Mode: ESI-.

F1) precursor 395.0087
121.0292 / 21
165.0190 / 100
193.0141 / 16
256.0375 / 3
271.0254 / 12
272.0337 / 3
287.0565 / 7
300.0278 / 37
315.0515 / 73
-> Likely formula C16H12O10S ([M-H]-, ion C16H11O10S-). Class: Flavonoids. Eluted at 249 s. CE 30.
Peak formulas, by exact mass: 121.0292 C7H5O2-; 165.0190 C8H5O4-; 193.0141 C9H5O5-; 287.0565 C15H11O6-; 300.0278 C15H8O7-•; 315.0515 C16H11O7- (loss of SO3)
Candidates for C16H12O10S [M-H]-, with the chance of each: Rhamnetin 3-O-sulfate, COc1cc(O)c2c(=O)c(OS(=O)(=O)O)c(-c3ccc(O)c(O)c3)oc2c1 (0.07); COc1cc(O)c2c(=O)c(O)c(-c3ccc(O)c(OS(=O)(=O)O)c3)oc2c1 (in silico) (0.07); other (0.86)

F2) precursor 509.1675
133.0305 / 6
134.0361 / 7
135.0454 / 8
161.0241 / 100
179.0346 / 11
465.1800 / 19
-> Likely formula C24H30O12 ([M-H]-, ion C24H29O12-). Eluted at 250 s. CE 30.
Peak formulas, by exact mass: 135.0454 C8H7O2-; 161.0241 C9H5O3-; 179.0346 C9H7O4-

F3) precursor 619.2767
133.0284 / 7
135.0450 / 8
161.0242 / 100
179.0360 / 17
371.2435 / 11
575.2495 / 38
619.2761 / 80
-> Likely formula C32H44O12 ([M-H]-, ion C32H43O12-). Eluted at 253 s. CE 30.
Peak formulas, by exact mass: 133.0284 C8H5O2-; 135.0450 C8H7O2-; 161.0242 C9H5O3-; 371.2435 C20H35O6-; 575.2495 C30H39O11- (loss of C2H4O); 619.2761 precursor

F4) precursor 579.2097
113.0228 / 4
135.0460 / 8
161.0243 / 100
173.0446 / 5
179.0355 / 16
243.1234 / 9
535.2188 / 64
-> Ion formula C28H35O13-; adduct and structure open. Eluted at 255 s. CE 30.
Peak formulas, by exact mass: 161.0243 C9H5O3-; 173.0446 C7H9O5-; 179.0355 C9H7O4-; 243.1234 C12H19O5-; 535.2188 C27H35O11- (loss of CO2)

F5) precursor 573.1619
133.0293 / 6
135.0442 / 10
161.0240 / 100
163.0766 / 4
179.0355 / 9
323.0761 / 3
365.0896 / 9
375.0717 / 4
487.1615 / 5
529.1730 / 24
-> Likely formula C28H30O13 ([M-H]-, ion C28H29O13-). Class: Organooxygen compounds. Eluted at 256 s. CE 30.
Peak formulas, by exact mass: 133.0293 C8H5O2-; 135.0442 C8H7O2-; 161.0240 C9H5O3-; 163.0766 C10H11O2-; 179.0355 C9H7O4-; 375.0717 C18H15O9-; 487.1615 C25H27O10- (loss of C3H2O3); 529.1730 C27H29O11- (loss of CO2)

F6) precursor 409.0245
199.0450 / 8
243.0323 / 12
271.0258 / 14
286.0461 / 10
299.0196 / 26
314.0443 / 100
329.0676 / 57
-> Likely formula C17H14O10S ([M-H]-, ion C17H13O10S-). Eluted at 258 s. CE 30.
Peak formulas, by exact mass: 314.0443 C16H10O7-•; 329.0676 C17H13O7- (loss of SO3)

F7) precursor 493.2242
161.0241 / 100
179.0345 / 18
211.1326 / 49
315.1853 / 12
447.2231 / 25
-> Not annotated. Eluted at 258 s. CE 30.

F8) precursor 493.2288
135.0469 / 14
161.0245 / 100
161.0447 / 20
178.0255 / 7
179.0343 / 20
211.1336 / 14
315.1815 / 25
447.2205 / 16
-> Ion formula C22H37O12-; adduct and structure open. Eluted at 261 s. CE 30.
Peak formulas, by exact mass: 161.0245 C9H5O3-; 161.0447 C6H9O5-; 179.0343 C9H7O4-; 211.1336 C12H19O3-; 315.1815 C16H27O6-

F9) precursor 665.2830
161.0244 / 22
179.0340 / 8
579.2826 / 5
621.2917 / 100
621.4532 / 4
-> Ion formula C33H45O14-; adduct and structure open. Eluted at 262 s. CE 30.
Peak formulas, by exact mass: 161.0244 C9H5O3-; 179.0340 C9H7O4-; 579.2826 C30H43O11- (loss of C3H2O3); 621.2917 C32H45O12- (loss of CO2)

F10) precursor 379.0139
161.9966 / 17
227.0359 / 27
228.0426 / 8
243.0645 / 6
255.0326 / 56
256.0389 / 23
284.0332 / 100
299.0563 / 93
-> Likely formula C16H12O9S ([M-H]-, ion C16H11O9S-). Eluted at 264 s. CE 30.
Peak formulas, by exact mass: 284.0332 C15H8O6-•; 299.0563 C16H11O6- (loss of SO3)
Candidates for C16H12O9S [M-H]-, with the chance of each: COc1c(-c2ccc(O)cc2)oc2cc(OS(=O)(=O)O)cc(O)c2c1=O (in silico) (0.13); other (0.87)

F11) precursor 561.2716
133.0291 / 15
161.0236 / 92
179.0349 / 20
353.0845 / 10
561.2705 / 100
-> Likely formula C30H42O10 ([M-H]-, ion C30H41O10-). Eluted at 274 s. CE 30.
Peak formulas, by exact mass: 133.0291 C8H5O2-; 161.0236 C9H5O3-; 179.0349 C9H7O4-; 561.2705 precursor

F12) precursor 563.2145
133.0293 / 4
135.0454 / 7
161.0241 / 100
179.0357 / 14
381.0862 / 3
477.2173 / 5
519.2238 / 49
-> Likely formula C28H36O12 ([M-H]-, ion C28H35O12-). Eluted at 289 s. CE 30.
Peak formulas, by exact mass: 135.0454 C8H7O2-; 161.0241 C9H5O3-; 179.0357 C9H7O4-; 519.2238 C27H35O10- (loss of CO2)

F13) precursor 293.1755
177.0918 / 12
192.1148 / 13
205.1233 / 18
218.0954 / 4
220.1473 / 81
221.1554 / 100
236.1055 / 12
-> [M-H]- of 3-(3,5-Di-tert-butyl-1-hydroxy-4-oxocyclohexa-2,5-dien-1-yl)propanoic acid (C17H26O4); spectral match. CC(C)(C)C1=CC(O)(CCC(=O)O)C=C(C(C)(C)C)C1=O No standard was run, so an isomer is possible. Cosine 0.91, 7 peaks. Eluted at 291 s. CE 30.
Peak formulas, by exact mass: 177.0918 C11H13O2-; 192.1148 C12H16O2-•; 205.1233 C13H17O2- (loss of C4H8O2); 220.1473 C14H20O2-•; 221.1554 C14H21O2- (loss of C3H4O2); 236.1055 C13H16O4-•

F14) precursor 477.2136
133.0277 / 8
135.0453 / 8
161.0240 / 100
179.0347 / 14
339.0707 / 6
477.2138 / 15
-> Likely formula C25H34O9 ([M-H]-, ion C25H33O9-). Eluted at 293 s. CE 30.
Peak formulas, by exact mass: 135.0453 C8H7O2-; 161.0240 C9H5O3-; 179.0347 C9H7O4-; 339.0707 C15H15O9-; 477.2138 precursor

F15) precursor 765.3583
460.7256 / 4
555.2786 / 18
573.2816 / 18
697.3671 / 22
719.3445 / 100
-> Unknown. Eluted at 312 s. CE 30.

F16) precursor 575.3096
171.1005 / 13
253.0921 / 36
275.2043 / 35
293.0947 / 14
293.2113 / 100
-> Ion formula C28H47O12-; adduct and structure open. Eluted at 315 s. CE 30.
Peak formulas, by exact mass: 253.0921 C9H17O8-; 293.2113 C18H29O3-

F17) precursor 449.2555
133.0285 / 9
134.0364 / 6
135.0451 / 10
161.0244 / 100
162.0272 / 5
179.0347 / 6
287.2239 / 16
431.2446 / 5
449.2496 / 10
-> Likely formula C25H38O7 ([M-H]-, ion C25H37O7-). Eluted at 328 s. CE 30.
Peak formulas, by exact mass: 133.0285 C8H5O2-; 135.0451 C8H7O2-; 161.0244 C9H5O3-; 179.0347 C9H7O4-; 431.2446 C25H35O6- (loss of H2O); 449.2496 precursor

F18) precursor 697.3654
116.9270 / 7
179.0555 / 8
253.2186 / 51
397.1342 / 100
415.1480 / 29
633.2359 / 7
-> Unassigned. Eluted at 378 s. CE 30.

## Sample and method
Source: Ipomoea batatas
MS platform: Shimadzu LCMS-9030
Study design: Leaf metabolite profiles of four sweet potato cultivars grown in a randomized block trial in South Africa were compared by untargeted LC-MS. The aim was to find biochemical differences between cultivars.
Sample metadata: extract: 80% methanol; strain: Blesbok; material: leaves; method: reversed-phase C18, negative mode, Shimadzu LCMS-9030 qTOF
Dataset: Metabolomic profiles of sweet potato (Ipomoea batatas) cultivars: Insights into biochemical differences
